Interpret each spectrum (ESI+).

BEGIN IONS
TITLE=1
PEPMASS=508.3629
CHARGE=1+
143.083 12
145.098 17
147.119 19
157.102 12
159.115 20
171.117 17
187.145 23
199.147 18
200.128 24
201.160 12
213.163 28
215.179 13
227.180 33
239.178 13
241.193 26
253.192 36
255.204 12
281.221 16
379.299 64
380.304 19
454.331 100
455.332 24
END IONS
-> Likely formula C29H49NO6 ([M+H]+, ion C29H50NO6+). Likely class: Steroids and steroid derivatives. Confidence 0.96. It comes off at 5.3 min.
Candidates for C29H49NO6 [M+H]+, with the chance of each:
- 16% CC(CCCC(C)C1CCC2C3C(O)CC4CC(O)CCC4(C)C3CC(O)C12C)C(=O)NCC(=O)O (in silico)
- 84% other

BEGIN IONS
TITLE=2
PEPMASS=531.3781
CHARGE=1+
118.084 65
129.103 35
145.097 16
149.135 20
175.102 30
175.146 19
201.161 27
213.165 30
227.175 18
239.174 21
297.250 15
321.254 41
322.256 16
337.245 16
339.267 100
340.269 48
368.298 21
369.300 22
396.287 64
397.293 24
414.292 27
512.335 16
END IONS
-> Ion formula C31H51N2O5+; adduct and structure open. Likely class: Steroids and steroid derivatives. Confidence 0.95. It comes off at 5.2 min.

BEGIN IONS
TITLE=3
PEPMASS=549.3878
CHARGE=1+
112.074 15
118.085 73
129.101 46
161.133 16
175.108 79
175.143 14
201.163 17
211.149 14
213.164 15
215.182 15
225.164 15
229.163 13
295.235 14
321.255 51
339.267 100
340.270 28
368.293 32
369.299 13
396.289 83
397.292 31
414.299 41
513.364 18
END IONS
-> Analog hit: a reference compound | CC(CCC(=O)NCC(=O)NCC(=O)O)C1CCC2C3CCC4CC(O)CCC4(C)C3CC(O)C12C | [M+H]+ | delta +42.0470 | +C3H6. Likely C31H52N2O6, observed as [M+H]+. The scaffold is a hypothesis. It comes off at 5.3 min.

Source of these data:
Source given for the study: animalia
MS platform: maXis
Preparation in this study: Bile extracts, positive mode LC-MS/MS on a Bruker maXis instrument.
Material: bile
Method: positive mode LC-MS/MS, maXis
Study: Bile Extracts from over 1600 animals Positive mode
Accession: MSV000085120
